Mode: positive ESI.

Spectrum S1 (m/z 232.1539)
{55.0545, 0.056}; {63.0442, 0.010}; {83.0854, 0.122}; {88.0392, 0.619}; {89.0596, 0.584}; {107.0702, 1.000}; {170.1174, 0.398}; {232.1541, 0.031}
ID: The ion is C11H22NO4+. Confidence 1.00. RT 294 s.
Fragment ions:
- 232.1541 precursor
- 170.1174 C9H16NO2+ (loss of C2H6O2)
- 107.0702 C4H11O3+
- 89.0596 C4H9O2+
- 88.0392 C3H6NO2+
- 83.0854 C6H11+
- 55.0545 C4H7+

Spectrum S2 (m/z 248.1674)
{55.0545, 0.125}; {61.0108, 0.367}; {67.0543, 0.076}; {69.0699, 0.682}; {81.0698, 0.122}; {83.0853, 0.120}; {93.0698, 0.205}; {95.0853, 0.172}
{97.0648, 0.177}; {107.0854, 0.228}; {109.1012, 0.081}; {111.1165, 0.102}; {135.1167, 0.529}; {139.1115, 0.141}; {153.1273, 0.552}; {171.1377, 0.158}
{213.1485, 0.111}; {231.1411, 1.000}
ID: The ion is C12H26NO2S+. Confidence 0.98. RT 312 s.
Fragment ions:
- 231.1411 C12H23O2S+ (loss of NH3)
- 171.1377 C10H19O2+ (loss of C2H7NS)
- 153.1273 C10H17O+ (loss of C2H9NOS)
- 139.1115 C9H15O+
- 135.1167 C10H15+
- 111.1165 C8H15+
- 109.1012 C8H13+
- 107.0854 C8H11+
- 97.0648 C6H9O+
- 95.0853 C7H11+
- 93.0698 C7H9+
- 83.0853 C6H11+
- 81.0698 C6H9+
- 69.0699 C5H9+
- 67.0543 C5H7+
- 61.0108 C2H5S+
- 55.0545 C4H7+

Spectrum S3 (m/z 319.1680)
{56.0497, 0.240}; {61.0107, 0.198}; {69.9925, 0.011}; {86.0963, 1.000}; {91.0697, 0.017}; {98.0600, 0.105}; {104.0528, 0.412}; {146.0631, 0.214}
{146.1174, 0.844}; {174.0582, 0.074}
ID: C14H27N2O4S+; most likely C14H26N2O4S as [M+H]+. No structure assigned. Likely class: Carboxylic acids and derivatives. Confidence 0.99. RT 314 s.
Fragment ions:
- 174.0582 C7H12NO2S+
- 146.1174 C7H16NO2+
- 146.0631 C6H12NOS+
- 104.0528 C4H10NS+
- 98.0600 C5H8NO+
- 86.0963 C5H12N+
- 61.0107 C2H5S+
- 56.0497 C3H6N+
Possible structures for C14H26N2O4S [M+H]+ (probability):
- 0.20 COC(=O)C(CC(C)C)NC(=O)C(CCSC)NC(C)=O (in silico)
- 0.80 none of these

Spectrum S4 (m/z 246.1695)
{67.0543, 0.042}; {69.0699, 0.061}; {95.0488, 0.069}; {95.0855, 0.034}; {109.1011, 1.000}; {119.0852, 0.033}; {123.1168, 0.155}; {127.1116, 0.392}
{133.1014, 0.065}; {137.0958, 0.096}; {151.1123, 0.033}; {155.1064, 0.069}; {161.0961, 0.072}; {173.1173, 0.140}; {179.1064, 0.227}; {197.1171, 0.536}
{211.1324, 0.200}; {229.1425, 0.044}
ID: The ion is C12H24NO4+. Likely class: Keto acids and derivatives. Confidence 1.00. RT 318 s.
Fragment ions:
- 229.1425 C12H21O4+ (loss of NH3)
- 211.1324 C12H19O3+ (loss of H2O + NH3)
- 197.1171 C11H17O3+ (loss of CH7NO)
- 179.1064 C11H15O2+ (loss of CH9NO2)
- 173.1173 C9H17O3+ (loss of C3H7NO)
- 161.0961 C11H13O+ (loss of CH11NO3)
- 155.1064 C9H15O2+ (loss of C3H9NO2)
- 137.0958 C9H13O+
- 133.1014 C10H13+
- 127.1116 C8H15O+
- 123.1168 C9H15+
- 109.1011 C8H13+
- 95.0488 C6H7O+
- 69.0699 C5H9+
- 67.0543 C5H7+

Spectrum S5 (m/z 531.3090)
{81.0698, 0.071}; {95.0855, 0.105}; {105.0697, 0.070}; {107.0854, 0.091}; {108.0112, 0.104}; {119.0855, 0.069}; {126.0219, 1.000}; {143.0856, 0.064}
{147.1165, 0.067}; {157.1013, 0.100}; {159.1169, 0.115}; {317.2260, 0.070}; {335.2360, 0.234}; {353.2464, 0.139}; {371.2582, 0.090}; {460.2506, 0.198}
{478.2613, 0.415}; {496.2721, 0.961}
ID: Level 3: related to the [M+NH4]+ ion of a known compound, CC(CCC(=O)O)C1CCC2C3C(O)CC4CC(NCCS(=O)(=O)O)CCC4(C)C3CCC12C, with +O -H2 (+13.9793 Da). Formula C26H43NO7S, [M+NH4]+. Likely change: CH2 oxidized to a carbonyl. The scaffold is a hypothesis. RT 318 s.
Fragment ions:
- 496.2721 C26H42NO6S+ (loss of H2O + NH3)
- 478.2613 C26H40NO5S+ (loss of 2 H2O + NH3)
- 460.2506 C26H38NO4S+ (loss of H9NO3)
- 371.2582 C24H35O3+
- 159.1169 C12H15+
- 147.1165 C11H15+
- 143.0856 C11H11+
- 126.0219 C2H8NO3S+
- 119.0855 C9H11+
- 108.0112 C2H6NO2S+
- 107.0854 C8H11+
- 105.0697 C8H9+
- 95.0855 C7H11+
- 81.0698 C6H9+

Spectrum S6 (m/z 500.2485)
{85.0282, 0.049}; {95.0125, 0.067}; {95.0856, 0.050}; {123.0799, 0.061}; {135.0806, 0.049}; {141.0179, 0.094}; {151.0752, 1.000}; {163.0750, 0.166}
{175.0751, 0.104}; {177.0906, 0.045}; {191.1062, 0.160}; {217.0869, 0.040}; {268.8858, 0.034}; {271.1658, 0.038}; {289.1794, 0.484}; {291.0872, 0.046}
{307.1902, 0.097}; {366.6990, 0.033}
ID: C24H38NO10+; most likely C24H34O10 as [M+NH4]+. No structure assigned. Confidence 0.96. RT 325 s.
Fragment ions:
- 307.1902 C18H27O4+
- 289.1794 C18H25O3+
- 191.1062 C12H15O2+
- 177.0906 C11H13O2+
- 175.0751 C11H11O2+
- 163.0750 C10H11O2+
- 151.0752 C9H11O2+
- 141.0179 C6H5O4+
- 135.0806 C9H11O+
- 123.0799 C8H11O+
- 95.0856 C7H11+
- 95.0125 C5H3O2+
- 85.0282 C4H5O2+

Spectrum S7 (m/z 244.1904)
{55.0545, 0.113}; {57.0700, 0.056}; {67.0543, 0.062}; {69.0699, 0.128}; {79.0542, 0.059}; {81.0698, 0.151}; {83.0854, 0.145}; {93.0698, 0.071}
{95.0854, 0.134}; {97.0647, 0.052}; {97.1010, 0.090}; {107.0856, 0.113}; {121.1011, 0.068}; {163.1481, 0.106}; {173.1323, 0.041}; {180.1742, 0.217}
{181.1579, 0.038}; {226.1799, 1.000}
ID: C13H26NO3+; most likely C13H25NO3 as [M+H]+. No structure assigned. Likely class: Fatty Acyls. Confidence 0.97. RT 327 s.
Fragment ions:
- 226.1799 C13H24NO2+ (loss of H2O)
- 180.1742 C12H22N+ (loss of CH2O2 + H2O)
- 173.1323 C13H17+ (loss of H9NO3)
- 163.1481 C12H19+ (loss of CH7NO3)
- 121.1011 C9H13+
- 107.0856 C8H11+
- 97.1010 C7H13+
- 97.0647 C6H9O+
- 95.0854 C7H11+
- 93.0698 C7H9+
- 83.0854 C6H11+
- 81.0698 C6H9+
- 79.0542 C6H7+
- 69.0699 C5H9+
- 67.0543 C5H7+
- 57.0700 C4H9+
- 55.0545 C4H7+
Possible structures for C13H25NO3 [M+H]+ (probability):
- 0.21 13-amino-13-oxotridecanoic acid, NC(=O)CCCCCCCCCCCC(=O)O (in silico)
- 0.79 none of these

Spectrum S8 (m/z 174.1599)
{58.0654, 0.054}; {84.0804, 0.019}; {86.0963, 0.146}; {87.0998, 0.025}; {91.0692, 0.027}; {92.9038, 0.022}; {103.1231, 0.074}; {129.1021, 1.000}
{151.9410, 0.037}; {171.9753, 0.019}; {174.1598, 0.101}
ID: The ion is C8H20N3O+. Confidence 1.00. RT 328 s.
Fragment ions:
- 174.1598 precursor
- 129.1021 C6H13N2O+ (loss of C2H7N)
- 103.1231 C5H15N2+ (loss of C3H5NO)
- 86.0963 C5H12N+ (loss of C3H8N2O)
- 58.0654 C3H8N+
Possible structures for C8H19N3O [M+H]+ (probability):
- 0.20 1-[3-(dimethylamino)propyl]-3-ethylurea, CCNC(=O)NCCCN(C)C
- 0.80 none of these

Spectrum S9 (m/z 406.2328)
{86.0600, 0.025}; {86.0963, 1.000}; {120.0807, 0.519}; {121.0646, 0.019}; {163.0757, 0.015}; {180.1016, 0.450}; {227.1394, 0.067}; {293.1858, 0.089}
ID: C21H32N3O5+; most likely C21H31N3O5 as [M+H]+. No structure assigned. Likely class: Polypeptides. Confidence 1.00. RT 328 s.
Fragment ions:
- 293.1858 C16H25N2O3+
- 227.1394 C11H19N2O3+
- 180.1016 C10H14NO2+
- 120.0807 C8H10N+
- 86.0963 C5H12N+
Possible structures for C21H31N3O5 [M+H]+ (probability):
- 0.23 COC(=O)C(Cc1ccccc1)NC(=O)C(CC(C)C)NC(=O)C(C)NC(C)=O (in silico)
- 0.77 none of these

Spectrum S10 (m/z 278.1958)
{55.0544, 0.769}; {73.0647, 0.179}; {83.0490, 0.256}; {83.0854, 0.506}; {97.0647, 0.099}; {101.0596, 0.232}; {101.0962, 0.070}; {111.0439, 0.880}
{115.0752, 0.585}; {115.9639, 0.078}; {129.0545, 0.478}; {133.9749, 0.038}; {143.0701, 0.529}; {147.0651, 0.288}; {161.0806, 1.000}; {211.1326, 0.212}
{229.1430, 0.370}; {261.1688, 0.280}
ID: C13H28NO5+; most likely C13H24O5 as [M+NH4]+. No structure assigned. Confidence 0.99. RT 329 s.
Fragment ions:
- 261.1688 C13H25O5+ (loss of NH3)
- 229.1430 C12H21O4+ (loss of CH7NO)
- 211.1326 C12H19O3+ (loss of CH9NO2)
- 161.0806 C7H13O4+
- 147.0651 C6H11O4+
- 143.0701 C7H11O3+
- 129.0545 C6H9O3+
- 115.0752 C6H11O2+
- 111.0439 C6H7O2+
- 101.0962 C6H13O+
- 101.0596 C5H9O2+
- 97.0647 C6H9O+
- 83.0854 C6H11+
- 83.0490 C5H7O+
- 73.0647 C4H9O+
- 55.0544 C4H7+
Possible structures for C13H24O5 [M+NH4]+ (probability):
- 0.30 6-O-(6-hydroxyhexyl) 1-O-methyl hexanedioate, COC(=O)CCCCC(=O)OCCCCCCO
- 0.07 O=C(O)CCCCCC(=O)OCCCCCCO (in silico)
- 0.63 none of these

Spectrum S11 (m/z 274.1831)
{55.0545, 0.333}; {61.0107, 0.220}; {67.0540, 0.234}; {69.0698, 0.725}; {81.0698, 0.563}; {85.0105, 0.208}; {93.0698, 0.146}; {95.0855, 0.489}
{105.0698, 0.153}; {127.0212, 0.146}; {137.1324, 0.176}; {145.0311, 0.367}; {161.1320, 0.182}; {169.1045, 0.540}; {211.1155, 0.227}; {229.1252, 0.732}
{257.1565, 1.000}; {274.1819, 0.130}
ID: The ion is C14H28NO2S+. Confidence 0.93. RT 330 s.
Fragment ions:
- 274.1819 precursor
- 257.1565 C14H25O2S+ (loss of NH3)
- 229.1252 C12H21O2S+ (loss of C2H7N)
- 211.1155 C12H19OS+ (loss of C2H9NO)
- 169.1045 C10H17S+
- 161.1320 C12H17+
- 145.0311 C6H9O2S+
- 137.1324 C10H17+
- 127.0212 C6H7OS+
- 105.0698 C8H9+
- 95.0855 C7H11+
- 93.0698 C7H9+
- 85.0105 C4H5S+
- 81.0698 C6H9+
- 69.0698 C5H9+
- 67.0540 C5H7+
- 61.0107 C2H5S+
- 55.0545 C4H7+

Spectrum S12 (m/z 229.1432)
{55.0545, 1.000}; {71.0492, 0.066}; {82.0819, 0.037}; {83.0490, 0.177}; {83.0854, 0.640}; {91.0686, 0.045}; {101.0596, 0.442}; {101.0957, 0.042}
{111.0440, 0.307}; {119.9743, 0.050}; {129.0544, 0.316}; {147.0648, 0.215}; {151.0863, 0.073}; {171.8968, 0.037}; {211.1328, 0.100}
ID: The ion is C12H21O4+. Confidence 1.00. RT 330 s.
Fragment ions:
- 211.1328 C12H19O3+ (loss of H2O)
- 147.0648 C6H11O4+ (loss of C6H10)
- 129.0544 C6H9O3+
- 111.0440 C6H7O2+
- 101.0957 C6H13O+
- 101.0596 C5H9O2+
- 83.0854 C6H11+
- 83.0490 C5H7O+
- 71.0492 C4H7O+
- 55.0545 C4H7+

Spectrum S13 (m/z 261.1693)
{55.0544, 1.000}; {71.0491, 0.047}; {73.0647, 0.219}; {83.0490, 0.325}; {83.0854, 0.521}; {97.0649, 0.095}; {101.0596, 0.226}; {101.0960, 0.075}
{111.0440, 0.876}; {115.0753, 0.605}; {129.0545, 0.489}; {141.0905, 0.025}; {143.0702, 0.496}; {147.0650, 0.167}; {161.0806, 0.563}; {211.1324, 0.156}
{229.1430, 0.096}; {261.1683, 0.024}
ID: The ion is C13H25O5+. Confidence 1.00. RT 331 s.
Fragment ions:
- 261.1683 precursor
- 229.1430 C12H21O4+ (loss of CH4O)
- 211.1324 C12H19O3+ (loss of CH6O2)
- 161.0806 C7H13O4+
- 147.0650 C6H11O4+
- 143.0702 C7H11O3+
- 129.0545 C6H9O3+
- 115.0753 C6H11O2+
- 111.0440 C6H7O2+
- 101.0960 C6H13O+
- 101.0596 C5H9O2+
- 97.0649 C6H9O+
- 83.0854 C6H11+
- 83.0490 C5H7O+
- 73.0647 C4H9O+
- 71.0491 C4H7O+
- 55.0544 C4H7+

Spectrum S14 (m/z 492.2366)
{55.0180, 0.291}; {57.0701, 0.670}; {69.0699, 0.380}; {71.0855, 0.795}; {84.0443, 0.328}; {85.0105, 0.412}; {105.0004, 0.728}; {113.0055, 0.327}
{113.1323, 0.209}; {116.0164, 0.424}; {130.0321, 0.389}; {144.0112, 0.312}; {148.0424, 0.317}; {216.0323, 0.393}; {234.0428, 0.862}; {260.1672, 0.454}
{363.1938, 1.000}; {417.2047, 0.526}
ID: C21H38N3O8S+; most likely C21H37N3O8S as [M+H]+. No structure assigned. Likely class: Carboxylic acids and derivatives. Confidence 0.98. RT 333 s.
Fragment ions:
- 417.2047 C19H33N2O6S+ (loss of C2H5NO2)
- 363.1938 C16H31N2O5S+
- 260.1672 C13H26NO2S+
- 234.0428 C8H12NO5S+
- 216.0323 C8H10NO4S+
- 148.0424 C5H10NO2S+
- 144.0112 C5H6NO2S+
- 130.0321 C5H8NOS+
- 116.0164 C4H6NOS+
- 113.1323 C8H17+
- 113.0055 C5H5OS+
- 105.0004 C3H5O2S+
- 85.0105 C4H5S+
- 84.0443 C4H6NO+
- 71.0855 C5H11+
- 69.0699 C5H9+
- 57.0701 C4H9+
- 55.0180 C3H3O+
Possible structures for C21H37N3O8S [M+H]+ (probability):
- 0.13 CCCCC(CC)COC(=O)CCSCC(NC(=O)CCC(N)C(=O)O)C(=O)NCC(=O)O (in silico)
- 0.04 CCCCCCCCOC(=O)CCSCC(NC(=O)CCC(N)C(=O)O)C(=O)NCC(=O)O (in silico)
- 0.83 none of these

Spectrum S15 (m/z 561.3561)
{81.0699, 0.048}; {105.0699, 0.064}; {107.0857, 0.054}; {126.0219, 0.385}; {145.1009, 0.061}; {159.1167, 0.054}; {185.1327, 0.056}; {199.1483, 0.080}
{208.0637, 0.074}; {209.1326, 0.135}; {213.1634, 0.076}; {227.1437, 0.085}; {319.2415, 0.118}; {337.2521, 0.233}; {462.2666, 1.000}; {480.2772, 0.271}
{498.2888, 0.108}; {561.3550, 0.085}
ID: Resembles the [M+NH4]+ spectrum of Taurocholic acid (CC(CCC(=O)NCCS(=O)(=O)O)C1CCC2C3C(O)CC4CC(O)CCC4(C)C3CC(O)C12C, m/z 533.3255); the precursor differs by +C2H4. Likely C28H49NO7S, observed as [M+NH4]+. Treat the relationship as a lead only. RT 339 s.
Fragment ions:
- 561.3550 precursor
- 498.2888 C26H44NO6S+ (loss of C2H9NO)
- 480.2772 C26H42NO5S+ (loss of C2H11NO2)
- 462.2666 C26H40NO4S+ (loss of C2H13NO3)
- 337.2521 C16H37N2O3S+
- 319.2415 C16H35N2O2S+
- 227.1437 C16H19O+
- 213.1634 C16H21+
- 208.0637 C7H14NO4S+
- 199.1483 C15H19+
- 185.1327 C14H17+
- 159.1167 C12H15+
- 145.1009 C11H13+
- 126.0219 C2H8NO3S+
- 107.0857 C8H11+
- 105.0699 C8H9+
- 81.0699 C6H9+

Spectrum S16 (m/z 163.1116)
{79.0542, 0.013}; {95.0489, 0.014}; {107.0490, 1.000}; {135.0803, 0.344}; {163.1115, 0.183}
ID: The ion is C11H15O+. Confidence 1.00. RT 347 s.
Fragment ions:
- 163.1115 precursor
- 135.0803 C9H11O+ (loss of C2H4)
- 107.0490 C7H7O+ (loss of C4H8)
Possible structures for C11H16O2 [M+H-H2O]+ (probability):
- 0.18 1-(4-ethoxyphenyl)propan-1-ol, CCOc1ccc(C(O)CC)cc1
- 0.82 none of these

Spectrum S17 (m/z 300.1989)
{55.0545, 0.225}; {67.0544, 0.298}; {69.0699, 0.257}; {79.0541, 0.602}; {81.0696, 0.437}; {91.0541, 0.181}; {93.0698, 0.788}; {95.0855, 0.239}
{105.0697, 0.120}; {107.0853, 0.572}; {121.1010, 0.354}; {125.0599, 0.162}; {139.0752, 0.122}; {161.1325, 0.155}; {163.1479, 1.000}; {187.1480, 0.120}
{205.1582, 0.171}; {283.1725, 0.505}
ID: The ion is C16H30NO2S+. Confidence 0.93. RT 349 s.
Fragment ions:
- 283.1725 C16H27O2S+ (loss of NH3)
- 205.1582 C14H21O+ (loss of C2H9NOS)
- 187.1480 C14H19+
- 163.1479 C12H19+
- 161.1325 C12H17+
- 139.0752 C8H11O2+
- 125.0599 C7H9O2+
- 121.1010 C9H13+
- 107.0853 C8H11+
- 105.0697 C8H9+
- 95.0855 C7H11+
- 93.0698 C7H9+
- 91.0541 C7H7+
- 81.0696 C6H9+
- 79.0541 C6H7+
- 69.0699 C5H9+
- 67.0544 C5H7+
- 55.0545 C4H7+

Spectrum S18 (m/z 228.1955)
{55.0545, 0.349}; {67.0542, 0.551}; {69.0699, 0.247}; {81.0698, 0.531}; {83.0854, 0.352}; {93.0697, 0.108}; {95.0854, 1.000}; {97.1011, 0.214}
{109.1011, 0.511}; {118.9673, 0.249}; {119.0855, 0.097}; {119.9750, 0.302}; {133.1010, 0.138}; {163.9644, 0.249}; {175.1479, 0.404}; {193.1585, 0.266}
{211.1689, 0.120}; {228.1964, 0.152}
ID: The ion is C13H26NO2+. Confidence 0.98. RT 355 s.
Fragment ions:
- 228.1964 precursor
- 211.1689 C13H23O2+ (loss of NH3)
- 193.1585 C13H21O+ (loss of H2O + NH3)
- 175.1479 C13H19+ (loss of 2 H2O + NH3)
- 133.1010 C10H13+ (loss of C3H13NO2)
- 119.0855 C9H11+
- 109.1011 C8H13+
- 97.1011 C7H13+
- 95.0854 C7H11+
- 93.0697 C7H9+
- 83.0854 C6H11+
- 81.0698 C6H9+
- 69.0699 C5H9+
- 67.0542 C5H7+
- 55.0545 C4H7+

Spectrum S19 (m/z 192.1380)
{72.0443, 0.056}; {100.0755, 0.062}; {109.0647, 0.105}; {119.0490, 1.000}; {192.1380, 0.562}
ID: The ion is C12H18NO+. Likely class: Benzene and substituted derivatives. Confidence 1.00. RT 355 s.
Fragment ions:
- 192.1380 precursor
- 119.0490 C8H7O+ (loss of C4H11N)
- 109.0647 C7H9O+ (loss of C5H9N)
- 100.0755 C5H10NO+ (loss of C7H8)
- 72.0443 C3H6NO+

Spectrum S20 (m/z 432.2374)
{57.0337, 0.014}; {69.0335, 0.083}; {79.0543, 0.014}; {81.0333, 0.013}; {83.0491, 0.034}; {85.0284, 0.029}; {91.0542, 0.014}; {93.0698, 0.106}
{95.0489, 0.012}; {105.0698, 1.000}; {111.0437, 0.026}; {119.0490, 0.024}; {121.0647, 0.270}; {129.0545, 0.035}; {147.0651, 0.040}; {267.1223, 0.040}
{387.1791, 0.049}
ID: Ion formula probably C24H34NO6+. Confidence 0.85. RT 361 s.
Fragment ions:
- 387.1791 C22H27O6+ (loss of C2H7N)
- 267.1223 C14H19O5+
- 121.0647 C8H9O+
- 105.0698 C8H9+
- 93.0698 C7H9+
- 69.0335 C4H5O+

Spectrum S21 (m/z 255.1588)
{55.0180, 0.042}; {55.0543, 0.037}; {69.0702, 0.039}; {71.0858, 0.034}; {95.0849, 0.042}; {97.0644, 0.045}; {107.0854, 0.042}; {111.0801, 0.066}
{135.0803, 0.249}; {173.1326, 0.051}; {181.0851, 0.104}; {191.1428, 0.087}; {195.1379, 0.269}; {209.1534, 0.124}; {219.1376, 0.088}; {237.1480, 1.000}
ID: C14H23O4+; most likely C14H22O4 as [M+H]+. No structure assigned. Confidence 0.95. RT 362 s.
Fragment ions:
- 237.1480 C14H21O3+ (loss of H2O)
- 219.1376 C14H19O2+ (loss of 2 H2O)
- 209.1534 C13H21O2+ (loss of CH2O2)
- 195.1379 C12H19O2+ (loss of C2H4O2)
- 191.1428 C13H19O+ (loss of CH2O2 + H2O)
- 181.0851 C10H13O3+ (loss of C4H10O)
- 173.1326 C13H17+ (loss of CH6O4)
- 135.0803 C9H11O+
- 111.0801 C7H11O+
- 107.0854 C8H11+
- 97.0644 C6H9O+
- 95.0849 C7H11+
- 55.0180 C3H3O+

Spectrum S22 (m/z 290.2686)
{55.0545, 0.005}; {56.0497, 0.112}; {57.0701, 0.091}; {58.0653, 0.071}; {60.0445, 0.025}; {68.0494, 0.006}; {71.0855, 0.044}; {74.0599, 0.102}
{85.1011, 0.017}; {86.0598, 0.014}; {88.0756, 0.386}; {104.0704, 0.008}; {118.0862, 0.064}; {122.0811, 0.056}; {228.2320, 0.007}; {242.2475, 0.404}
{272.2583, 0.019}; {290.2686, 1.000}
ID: The ion is C16H36NO3+. Likely class: Organonitrogen compounds. Confidence 0.99. RT 362 s.
Fragment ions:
- 290.2686 precursor
- 272.2583 C16H34NO2+ (loss of H2O)
- 242.2475 C15H32NO+ (loss of CH4O2)
- 122.0811 C4H12NO3+
- 118.0862 C5H12NO2+
- 88.0756 C4H10NO+
- 85.1011 C6H13+
- 74.0599 C3H8NO+
- 71.0855 C5H11+
- 60.0445 C2H6NO+
- 58.0653 C3H8N+
- 57.0701 C4H9+
- 56.0497 C3H6N+

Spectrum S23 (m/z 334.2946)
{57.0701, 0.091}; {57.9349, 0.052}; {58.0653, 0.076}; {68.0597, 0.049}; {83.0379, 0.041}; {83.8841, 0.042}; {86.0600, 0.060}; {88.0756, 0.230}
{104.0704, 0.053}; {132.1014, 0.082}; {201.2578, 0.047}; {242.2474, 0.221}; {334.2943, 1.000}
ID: The ion is C18H40NO4+. Likely class: Organonitrogen compounds. Confidence 0.97. RT 362 s.
Fragment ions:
- 334.2943 precursor
- 242.2474 C15H32NO+ (loss of C3H8O3)
- 132.1014 C6H14NO2+
- 104.0704 C4H10NO2+
- 88.0756 C4H10NO+
- 86.0600 C4H8NO+
- 58.0653 C3H8N+
- 57.0701 C4H9+

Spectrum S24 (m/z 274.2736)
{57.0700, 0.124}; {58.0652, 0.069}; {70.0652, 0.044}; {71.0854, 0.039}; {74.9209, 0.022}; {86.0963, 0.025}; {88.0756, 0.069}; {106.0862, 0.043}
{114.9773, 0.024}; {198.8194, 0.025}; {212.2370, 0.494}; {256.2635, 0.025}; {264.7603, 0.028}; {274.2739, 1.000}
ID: C16H36NO2+; most likely C16H35NO2 as [M+H]+. No structure assigned. Confidence 0.96. RT 363 s.
Fragment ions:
- 274.2739 precursor
- 256.2635 C16H34NO+ (loss of H2O)
- 212.2370 C14H30N+ (loss of C2H6O2)
- 106.0862 C4H12NO2+
- 88.0756 C4H10NO+
- 86.0963 C5H12N+
- 71.0854 C5H11+
- 70.0652 C4H8N+
- 58.0652 C3H8N+
- 57.0700 C4H9+
Possible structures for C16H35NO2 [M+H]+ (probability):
- 0.08 2-[2-(dodecylamino)ethoxy]ethanol, CCCCCCCCCCCCNCCOCCO
- 0.05 Lauryldiethanolamine, CCCCCCCCCCCCN(CCO)CCO
- 0.87 none of these

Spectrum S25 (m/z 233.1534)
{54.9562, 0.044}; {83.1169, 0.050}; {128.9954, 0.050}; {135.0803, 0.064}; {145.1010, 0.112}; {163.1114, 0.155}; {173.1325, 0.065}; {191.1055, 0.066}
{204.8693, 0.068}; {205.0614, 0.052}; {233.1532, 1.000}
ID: The ion is C15H21O2+. Confidence 0.98. RT 364 s.
Fragment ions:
- 233.1532 precursor
- 191.1055 C12H15O2+ (loss of C3H6)
- 173.1325 C13H17+ (loss of C2H4O2)
- 163.1114 C11H15O+ (loss of C4H6O)
- 145.1010 C11H13+ (loss of C4H8O2)
- 135.0803 C9H11O+ (loss of C6H10O)
Possible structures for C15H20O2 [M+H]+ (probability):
- 0.11 Pterosin Z, Cc1cc2c(c(C)c1CCO)C(=O)C(C)(C)C2
- 0.05 1-(2,3,3,4,7-pentamethyl-2H-1-benzofuran-5-yl)ethanone, CC(=O)c1cc(C)c2c(c1C)C(C)(C)C(C)O2
- 0.04 3-butyl-6-propan-2-yl-3H-1-benzofuran-2-one, CCCCC1C(=O)Oc2cc(C(C)C)ccc21
- 0.80 none of these

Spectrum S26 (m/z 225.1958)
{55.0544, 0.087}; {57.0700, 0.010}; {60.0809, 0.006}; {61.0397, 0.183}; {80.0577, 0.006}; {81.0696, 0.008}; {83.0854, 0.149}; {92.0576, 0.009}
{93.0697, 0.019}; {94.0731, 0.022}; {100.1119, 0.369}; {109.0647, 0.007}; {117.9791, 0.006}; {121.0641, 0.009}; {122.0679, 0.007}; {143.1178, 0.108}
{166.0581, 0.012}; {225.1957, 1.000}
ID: Level 2: Dicyclohexylurea | C13H24N2O | [M+H]+ | O=C(NC1CCCCC1)NC1CCCCC1 Regioisomers cannot be ruled out by MS2. Class: Organic acids and derivatives > Organic carbonic acids and derivatives. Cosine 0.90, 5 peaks. RT 365 s.
Fragment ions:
- 225.1957 precursor
- 143.1178 C7H15N2O+ (loss of C6H10)
- 100.1119 C6H14N+
- 83.0854 C6H11+
- 55.0544 C4H7+

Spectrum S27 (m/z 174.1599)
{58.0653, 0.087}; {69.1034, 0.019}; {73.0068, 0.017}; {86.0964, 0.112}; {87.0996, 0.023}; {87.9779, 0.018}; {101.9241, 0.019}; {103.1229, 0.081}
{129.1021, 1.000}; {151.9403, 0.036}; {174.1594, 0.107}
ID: The ion is C8H20N3O+. Confidence 1.00. RT 367 s.
Fragment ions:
- 174.1594 precursor
- 129.1021 C6H13N2O+ (loss of C2H7N)
- 103.1229 C5H15N2+ (loss of C3H5NO)
- 86.0964 C5H12N+ (loss of C3H8N2O)
- 58.0653 C3H8N+
Possible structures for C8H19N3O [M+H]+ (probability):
- 0.20 1-[3-(dimethylamino)propyl]-3-ethylurea, CCNC(=O)NCCCN(C)C
- 0.80 none of these

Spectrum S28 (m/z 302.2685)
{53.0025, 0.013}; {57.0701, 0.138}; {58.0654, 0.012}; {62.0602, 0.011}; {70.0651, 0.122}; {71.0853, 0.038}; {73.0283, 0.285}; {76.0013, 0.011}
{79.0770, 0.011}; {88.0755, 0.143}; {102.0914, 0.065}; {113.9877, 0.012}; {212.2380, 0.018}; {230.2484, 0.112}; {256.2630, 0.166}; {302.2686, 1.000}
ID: C17H36NO3+; most likely C17H35NO3 as [M+H]+. No structure assigned. Confidence 0.76. RT 368 s.
Fragment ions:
- 302.2686 precursor
- 256.2630 C16H34NO+ (loss of CH2O2)
- 230.2484 C14H32NO+ (loss of C3H4O2)
- 212.2380 C14H30N+ (loss of C3H6O3)
- 102.0914 C5H12NO+
- 88.0755 C4H10NO+
- 73.0283 C3H5O2+
- 71.0853 C5H11+
- 70.0651 C4H8N+
- 58.0654 C3H8N+
- 57.0701 C4H9+
- 53.0025 C3HO+

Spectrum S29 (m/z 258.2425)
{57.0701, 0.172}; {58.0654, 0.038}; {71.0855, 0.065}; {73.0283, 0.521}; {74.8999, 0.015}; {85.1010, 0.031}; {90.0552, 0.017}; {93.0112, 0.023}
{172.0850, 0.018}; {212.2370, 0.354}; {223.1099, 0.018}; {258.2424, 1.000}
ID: C15H32NO2+; most likely C15H31NO2 as [M+H]+. No structure assigned. Likely class: Carboxylic acids and derivatives. Confidence 0.85. RT 369 s.
Fragment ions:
- 258.2424 precursor
- 212.2370 C14H30N+ (loss of CH2O2)
- 85.1010 C6H13+
- 73.0283 C3H5O2+
- 71.0855 C5H11+
- 58.0654 C3H8N+
- 57.0701 C4H9+

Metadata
Organism or sample type: Mus musculus
MS platform: Q Exactive
Extract: 70% methanol
Material: liver
Genotype: wild type
Dataset: BAAT knockout mouse metabolome
MassIVE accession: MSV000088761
